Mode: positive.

Spectrum(title=1, precursor_mz=273.1850, precursor_charge="1+", peaks=[(81.0703, 402, "C6H9+"), (131.0854, 506, "C10H11+"), (145.1011, 685, "C11H13+"), (157.1011, 3596, "C12H13+"), (219.9834, 435), (220.0058, 668), (227.1792, 10000, "C17H23+ (CH2O2 lost)"), (227.2045, 438), (273.1840, 1604, "C18H25O2+ (precursor)")])
Annotation: The ion is C18H25O2+. (p = 1.00). tR 9.3 min.

Spectrum(title=2, precursor_mz=265.1799, precursor_charge="1+", peaks=[(57.0706, 10000, "C4H9+"), (191.1066, 671, "C12H15O2+ (C4H10O lost)"), (209.1168, 980, "C12H17O3+ (C4H8 lost)"), (219.1748, 1095, "C15H23O+ (CH2O2 lost)"), (265.1801, 5386, "C16H25O3+ (precursor)")])
Annotation: Ion C16H25O3+, likely [M+H]+ of C16H24O3; structure open. (p = 0.98). tR 9.3 min.
Ranked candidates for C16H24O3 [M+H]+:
2-(3,5-ditert-butyl-4-hydroxyphenyl)acetic acid, CC(C)(C)c1cc(CC(=O)O)cc(C(C)(C)C)c1O (0.16)
1-(3,5-ditert-butyl-4-hydroxyphenyl)-2-hydroxyethanone, CC(C)(C)c1cc(C(=O)CO)cc(C(C)(C)C)c1O (in silico) (0.03)
something else (0.81)

Spectrum(title=3, precursor_mz=307.2268, precursor_charge="1+", peaks=[(55.0550, 575, "C4H7+"), (57.0706, 417, "C4H9+"), (69.0705, 803, "C5H9+"), (71.0862, 1067, "C5H11+"), (81.0704, 976, "C6H9+"), (93.0704, 763, "C7H9+"), (95.0497, 671, "C6H7O+"), (95.0859, 1063, "C7H11+"), (97.0652, 810, "C6H9O+"), (99.0809, 692, "C6H11O+"), (105.0702, 537, "C8H9+"), (107.0861, 641, "C8H11+"), (109.0651, 2666, "C7H9O+"), (109.1014, 408, "C8H13+"), (119.0855, 630, "C9H11+"), (121.0652, 420, "C8H9O+"), (165.1274, 10000, "C11H17O+"), (177.1278, 482, "C12H17O+"), (251.1634, 657), (261.2216, 721, "C18H29O+ (CH2O2 lost)"), (289.2166, 1375, "C19H29O2+ (H2O lost)"), (307.2272, 3408, "C19H31O3+ (precursor)")])
Annotation: The ion is C19H31O3+. (p = 1.00). tR 9.8 min.

Spectrum(title=4, precursor_mz=393.2637, precursor_charge="1+", peaks=[(67.0544, 536, "C5H7+"), (69.0702, 767, "C5H9+"), (74.0966, 936), (81.0702, 1044, "C6H9+"), (83.0860, 583, "C6H11+"), (85.0652, 721, "C5H9O+"), (93.0702, 712, "C7H9+"), (95.0858, 1992, "C7H11+"), (105.0698, 892, "C8H9+"), (107.0859, 1615, "C8H11+"), (109.0652, 2488, "C7H9O+"), (109.1012, 1310, "C8H13+"), (119.0853, 905, "C9H11+"), (121.1011, 1516, "C9H13+"), (123.0802, 449, "C8H11O+"), (133.1012, 1260, "C10H13+"), (137.0593, 1870, "C8H9O2+"), (145.1018, 839, "C11H13+"), (147.0790, 666), (153.0909, 977, "C9H13O2+"), (159.1169, 10000, "C12H15+"), (160.8113, 479), (161.1330, 1097, "C12H17+"), (173.0959, 538, "C12H13O+"), (173.1324, 1976, "C13H17+"), (187.1474, 920, "C14H19+"), (199.1477, 626, "C15H19+"), (223.1692, 1460, "C14H23O2+"), (311.2357, 1292), (329.2451, 1986), (339.2329, 610, "C23H31O2+ (3 H2O lost)"), (357.2430, 1938, "C23H33O3+ (2 H2O lost)"), (375.2518, 2942)])
Annotation: The ion is C23H37O5+. (p = 0.99). tR 9.3 min.

Spectrum(title=5, precursor_mz=325.2374, precursor_charge="1+", peaks=[(55.0550, 1293, "C4H7+"), (57.0706, 794, "C4H9+"), (67.0548, 1527, "C5H7+"), (69.0705, 2468, "C5H9+"), (71.0862, 4817, "C5H11+"), (79.0546, 796, "C6H7+"), (81.0703, 3174, "C6H9+"), (83.0859, 999, "C6H11+"), (93.0702, 1823, "C7H9+"), (95.0859, 3159, "C7H11+"), (99.0808, 3601, "C6H11O+"), (105.0702, 906, "C8H9+"), (107.0859, 1863, "C8H11+"), (109.0651, 3132, "C7H9O+"), (109.1014, 1379, "C8H13+"), (119.0858, 1515, "C9H11+"), (121.0647, 1094, "C8H9O+"), (121.1014, 1589, "C9H13+"), (123.1171, 822, "C9H15+"), (131.0857, 781, "C10H11+"), (135.0807, 773, "C9H11O+"), (135.1168, 845, "C10H15+"), (139.1121, 1372, "C9H15O+"), (145.1011, 782, "C11H13+"), (147.1168, 1002, "C11H15+"), (159.1167, 986, "C12H15+"), (163.1117, 828, "C11H15O+"), (165.1274, 10000, "C11H17O+"), (173.1323, 909, "C13H17+"), (177.1278, 856, "C12H17O+"), (181.1586, 2876, "C12H21O+"), (191.1431, 1310, "C13H19O+"), (251.1641, 1509, "C15H23O3+ (C4H10O lost)"), (261.2211, 4177, "C18H29O+ (CH2O2 + H2O lost)"), (289.2166, 4670, "C19H29O2+ (2 H2O lost)"), (307.2267, 9023, "C19H31O3+ (H2O lost)")])
Annotation: Ion C19H33O4+, likely [M+H]+ of C19H32O4; structure open. (p = 0.94). tR 9.8 min.

Spectrum(title=6, precursor_mz=546.3793, precursor_charge="1+", peaks=[(58.0658, 1406, "C3H8N+"), (58.9602, 164), (60.0816, 411), (67.0549, 818, "C5H7+"), (74.0970, 1254, "C4H12N+"), (79.0546, 663, "C6H7+"), (81.0706, 445, "C6H9+"), (85.0288, 244, "C4H5O2+"), (91.0546, 667, "C7H7+"), (93.0704, 410, "C7H9+"), (100.1122, 1059, "C6H14N+"), (105.0705, 457, "C8H9+"), (107.0861, 278, "C8H11+"), (119.0860, 241, "C9H11+"), (120.8319, 186), (125.0414, 174), (131.0861, 260, "C10H11+"), (144.1023, 984, "C7H14NO2+"), (224.2087, 262), (236.1486, 945, "C10H22NO5+"), (546.3804, 10000, "C32H52NO6+ (precursor)")])
Annotation: LDGTS 22:6, C32H51NO6, [M+H]+; lyso-DGTS or lyso-DGTA betaine lipid by its class-specific fragments. tR 9.3 min.

Spectrum(title=7, precursor_mz=309.2059, precursor_charge="1+", peaks=[(55.0186, 818, "C3H3O+"), (57.0706, 8701, "C4H9+"), (69.0704, 1178, "C5H9+"), (83.0860, 2991, "C6H11+"), (85.0287, 1643, "C4H5O2+"), (87.0445, 892, "C4H7O2+"), (95.0495, 768, "C6H7O+"), (95.0860, 894, "C7H11+"), (105.0698, 595, "C8H9+"), (107.0494, 689, "C7H7O+"), (107.0857, 686, "C8H11+"), (109.1017, 728, "C8H13+"), (115.0393, 7783, "C5H7O3+"), (119.0858, 1389, "C9H11+"), (123.0441, 1342, "C7H7O2+"), (133.1011, 3918, "C10H13+"), (135.1178, 595, "C10H15+"), (137.0597, 6553, "C8H9O2+"), (137.0961, 897, "C9H13O+"), (147.1169, 1725, "C11H15+"), (151.1120, 1758, "C10H15O+"), (153.0547, 1527, "C8H9O3+"), (161.0965, 862, "C11H13O+"), (165.0544, 4089, "C9H9O3+"), (175.1120, 2803, "C12H15O+"), (177.1278, 699, "C12H17O+"), (179.1062, 3499, "C11H15O2+"), (183.0647, 740, "C9H11O4+"), (193.1223, 10000, "C12H17O2+"), (197.0805, 1514, "C10H13O4+"), (221.1169, 3789, "C13H17O3+ (C5H12O lost)"), (225.1488, 743, "C13H21O3+ (C5H8O lost)"), (249.1844, 1715, "C16H25O2+ (C2H4O2 lost)"), (253.1440, 955, "C14H21O4+ (C4H8 lost)"), (281.2113, 1978, "C17H29O3+ (CO lost)"), (303.3347, 848)])
Annotation: The ion is C18H29O4+. (p = 1.00). tR 9.5 min.

Spectrum(title=8, precursor_mz=267.1955, precursor_charge="1+", peaks=[(55.0185, 995, "C3H3O+"), (55.0548, 484, "C4H7+"), (57.0706, 3149, "C4H9+"), (69.0704, 450, "C5H9+"), (81.0703, 856, "C6H9+"), (83.0858, 1059, "C6H11+"), (95.0856, 675, "C7H11+"), (107.0857, 966, "C8H11+"), (109.1012, 1389, "C8H13+"), (111.0447, 471, "C6H7O2+"), (119.0855, 625, "C9H11+"), (121.1011, 1057, "C9H13+"), (131.0256, 475), (133.1010, 893, "C10H13+"), (135.1166, 1230, "C10H15+"), (137.0598, 945, "C8H9O2+"), (147.1164, 1062, "C11H15+"), (149.1329, 482, "C11H17+"), (159.0202, 470), (161.1329, 498, "C12H17+"), (165.1268, 484, "C11H17O+"), (175.1119, 501), (183.1170, 438, "C14H15+ (C2H12O3 lost)"), (193.1223, 10000, "C12H17O2+ (C4H10O lost)"), (213.0310, 454), (217.7502, 1542), (225.1274, 403), (231.0411, 482), (249.0530, 2056), (249.1855, 566, "C16H25O2+ (H2O lost)")])
Annotation: The ion is C16H27O3+. (p = 1.00). tR 9.3 min.

Spectrum(title=9, precursor_mz=293.2112, precursor_charge="1+", peaks=[(55.0550, 1214, "C4H7+"), (57.0703, 566, "C4H9+"), (67.0549, 682, "C5H7+"), (69.0706, 2350, "C5H9+"), (79.0548, 591, "C6H7+"), (81.0703, 1624, "C6H9+"), (83.0858, 617, "C6H11+"), (85.0654, 551, "C5H9O+"), (91.0547, 888, "C7H7+"), (93.0703, 1177, "C7H9+"), (95.0861, 2524, "C7H11+"), (97.1012, 634, "C7H13+"), (105.0703, 657, "C8H9+"), (107.0858, 1211, "C8H11+"), (109.0646, 920, "C7H9O+"), (109.1017, 853, "C8H13+"), (111.0805, 547, "C7H11O+"), (119.0855, 943, "C9H11+"), (121.1015, 1460, "C9H13+"), (123.0806, 1576, "C8H11O+"), (123.1165, 514, "C9H15+"), (133.1013, 937, "C10H13+"), (135.0811, 673, "C9H11O+"), (137.0964, 846, "C9H13O+"), (139.1119, 632, "C9H15O+"), (145.1010, 479, "C11H13+"), (147.1167, 499, "C11H15+"), (149.0960, 848, "C10H13O+"), (151.1117, 1654, "C10H15O+"), (159.1171, 1016, "C12H15+"), (161.1333, 513, "C12H17+"), (205.1213, 570), (233.1538, 803, "C15H21O2+ (C3H8O lost)"), (237.1502, 855), (275.2015, 2010, "C18H27O2+ (H2O lost)"), (293.2119, 10000, "C18H29O3+ (precursor)")])
Annotation: The ion is C18H29O3+. (p = 1.00). tR 9.5 min.
Ranked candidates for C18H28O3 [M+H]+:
colnelenic acid, CCC=CCC=CC=COC=CCCCCCCC(=O)O (0.05)
etherolenic acid, CCC=CC=COC=CC=CCCCCCCCC(=O)O (0.05)
11-[3-[(Z)-pent-2-enyl]oxiren-2-yl]undec-9-enoic acid, CCC=CCC1=C(CC=CCCCCCCCC(=O)O)O1 (0.03)
something else (0.87)

Spectrum(title=10, precursor_mz=220.1696, precursor_charge="1+", peaks=[(71.0861, 3293, "C5H11+"), (107.0734, 476), (122.0966, 10000, "C8H12N+ (C6H10O lost)"), (220.1693, 9307, "C14H22NO+ (precursor)")])
Annotation: Ion C14H22NO+, likely [M+H]+ of C14H21NO; structure open. Class: Benzene and substituted derivatives. (p = 0.95). tR 9.3 min.
Ranked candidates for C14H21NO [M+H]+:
N-(3,5-dimethylphenyl)-2-ethylbutanamide, CCC(CC)C(=O)Nc1cc(C)cc(C)c1 (0.13)
N-(2,6-dimethylphenyl)-2,3-dimethylbutanamide, Cc1cccc(C)c1NC(=O)C(C)C(C)C (0.06)
N-(2,4-dimethylphenyl)-2-ethylbutanamide, CCC(CC)C(=O)Nc1ccc(C)cc1C (0.05)
something else (0.76)

Spectrum(title=11, precursor_mz=400.3057, precursor_charge="1+", peaks=[(57.0706, 1252, "C4H9+"), (74.0970, 10000, "C4H12N+")])
Annotation: The ion is C22H42NO5+. (p = 0.96). tR 9.5 min.
Ranked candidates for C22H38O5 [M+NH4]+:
CC(C)CC(CC=C1CC(CO)(COC(=O)C(C)(C)C)OC1=O)CC(C)C (0.24)
something else (0.76)

Spectrum(title=12, precursor_mz=286.2740, precursor_charge="1+", peaks=[(57.0706, 6328, "C4H9+"), (58.0660, 2961, "C3H8N+"), (69.0705, 987, "C5H9+"), (71.0862, 5981, "C5H11+"), (97.1015, 724, "C7H13+"), (128.1438, 1123, "C8H18N+"), (130.1591, 2303, "C8H20N+"), (141.1275, 1901, "C9H17O+"), (212.2005, 578, "C13H26NO+ (C4H10O lost)"), (268.2637, 10000, "C17H34NO+ (H2O lost)"), (268.2962, 740), (275.7419, 418), (286.2779, 626)])
Annotation: The ion is C17H36NO2+. (p = 1.00). tR 9.7 min.

Spectrum(title=13, precursor_mz=276.1594, precursor_charge="1+", peaks=[(57.0705, 336, "C4H9+"), (69.0704, 983, "C5H9+"), (72.0448, 412, "C3H6NO+"), (73.0286, 397, "C3H5O2+"), (87.0010, 317), (124.0393, 3054, "C6H6NO2+"), (138.0549, 1422, "C7H8NO2+"), (152.0707, 368, "C8H10NO2+"), (166.0864, 937, "C9H12NO2+"), (192.1023, 707, "C11H14NO2+ (C5H8O lost)"), (202.1219, 532, "C13H16NO+ (C3H6O2 lost)"), (220.0966, 797, "C12H14NO3+ (C4H8 lost)"), (261.1354, 421, "C15H19NO3+•"), (276.1589, 10000, "C16H22NO3+ (precursor)")])
Annotation: The ion is C16H22NO3+. (p = 0.99). tR 9.8 min.

Spectrum(title=14, precursor_mz=244.2271, precursor_charge="1+", peaks=[(57.0705, 2430, "C4H9+"), (62.0607, 10000, "C2H8NO+"), (71.0861, 914, "C5H11+"), (95.0859, 698, "C7H11+"), (103.8621, 428), (166.9355, 472), (198.0889, 436), (212.2009, 1126, "C13H26NO+ (CH4O lost)"), (227.1986, 1080), (244.2285, 685, "C14H30NO2+ (precursor)")])
Annotation: [M+H]+ of C14H29NO2: N-lauroylethanolamine, CCCCCCCCCCCC(=O)NCCO, or an isomer much like it. Class: Organonitrogen compounds. (p = 0.90). tR 9.4 min.
Ranked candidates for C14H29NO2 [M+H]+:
N-lauroylethanolamine, CCCCCCCCCCCC(=O)NCCO (0.90)
something else (0.10)

Spectrum(title=15, precursor_mz=354.2849, precursor_charge="1+", peaks=[(57.0704, 706, "C4H9+"), (59.0498, 3254, "C3H7O+"), (74.0968, 1240), (85.0649, 586, "C5H9O+"), (87.0445, 1116, "C4H7O2+"), (103.0758, 10000, "C5H11O2+"), (119.0711, 731, "C5H11O3+"), (140.1092, 526), (170.0274, 569), (341.3742, 610)])
Annotation: Ion C17H40NO6+, likely [M+NH4]+ of C17H36O6; structure open. (p = 0.92). tR 9.4 min.
Ranked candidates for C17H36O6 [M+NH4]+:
CCCCOCCOCCOCOCCOCCOCCCC (0.42)
something else (0.58)

Spectrum(title=16, precursor_mz=568.3398, precursor_charge="1+", peaks=[(60.0814, 792, "C3H10N+"), (74.0970, 3054, "C4H12N+"), (86.0970, 3394, "C5H12N+"), (104.1075, 8066, "C5H14NO+"), (108.8993, 501), (124.9998, 1647, "C2H6O4P+"), (184.0733, 10000, "C5H15NO4P+"), (303.3229, 1500), (568.3459, 590, "C30H51NO7P+ (precursor)")])
Annotation: Lipid: LPC 22:6 (C30H50NO7P, [M+H]+). Double-bond position and branching are not determined. tR 9.6 min.

Spectrum(title=17, precursor_mz=287.2005, precursor_charge="1+", peaks=[(67.0547, 881, "C5H7+"), (69.0704, 1643, "C5H9+"), (81.0704, 2252, "C6H9+"), (93.0700, 1191, "C7H9+"), (95.0859, 2491, "C7H11+"), (105.0702, 1897, "C8H9+"), (107.0855, 2037, "C8H11+"), (109.1013, 1700, "C8H13+"), (119.0856, 1899, "C9H11+"), (121.1010, 1667, "C9H13+"), (123.1168, 971, "C9H15+"), (131.0855, 1976, "C10H11+"), (133.1013, 1737, "C10H13+"), (143.0850, 1041, "C11H11+"), (145.1010, 1825, "C11H13+"), (147.1166, 2163, "C11H15+"), (157.1008, 1548, "C12H13+"), (159.1169, 1420, "C12H15+"), (161.1324, 1071, "C12H17+"), (171.0804, 6313, "C12H11O+"), (171.1167, 1572, "C13H15+"), (173.1322, 1495, "C13H17+"), (185.1320, 1920, "C14H17+"), (187.1478, 887, "C14H19+"), (199.1487, 1171, "C15H19+ (C4H8O2 lost)"), (209.1332, 959, "C16H17+ (C3H10O2 lost)"), (213.1277, 8442, "C15H17O+ (C4H10O lost)"), (213.1636, 1050, "C16H21+ (C3H6O2 lost)"), (226.1347, 980, "C16H18O+•"), (227.1431, 6553, "C16H19O+ (C3H8O lost)"), (231.1377, 823, "C15H19O2+ (C4H8 lost)"), (241.1940, 1704), (269.1565, 1160), (269.1897, 3115, "C19H25O+ (H2O lost)"), (269.2226, 878), (287.2004, 10000, "C19H27O2+ (precursor)")])
Annotation: Ion C19H27O2+, likely [M+H]+ of C19H26O2; structure open. (p = 0.86). tR 9.5 min.
Ranked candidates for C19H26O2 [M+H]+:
19-Nor-4-hydroxyabieta-8,11,13-trien-7-one, CC(C)c1ccc2c(c1)C(=O)CC1C(C)(O)CCCC21C (0.15)
something else (0.85)

Spectrum(title=18, precursor_mz=233.1934, precursor_charge="1+", peaks=[(57.0706, 10000, "C4H9+"), (65.0062, 672, "CH5OS+"), (71.0862, 6968, "C5H11+"), (85.1017, 3647, "C6H13+"), (233.1915, 1128, "C13H29OS+ (precursor)")])
Annotation: Ion C13H29OS+, likely [M+H]+ of C13H28OS; structure open. (p = 0.96). tR 9.7 min.
Ranked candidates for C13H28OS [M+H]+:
1-methylsulfinyldodecane, CCCCCCCCCCCCS(C)=O (0.47)
something else (0.53)

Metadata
Source given for the study: environmental samples
Mass spectrometer: Q Exactive HF
Study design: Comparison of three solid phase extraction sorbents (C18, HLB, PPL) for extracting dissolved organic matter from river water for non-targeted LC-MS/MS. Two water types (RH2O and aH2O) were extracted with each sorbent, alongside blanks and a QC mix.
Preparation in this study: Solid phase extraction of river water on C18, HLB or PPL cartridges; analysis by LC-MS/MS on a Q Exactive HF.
Extract: PPL solid phase extraction
Material: river water dissolved organic matter
Project: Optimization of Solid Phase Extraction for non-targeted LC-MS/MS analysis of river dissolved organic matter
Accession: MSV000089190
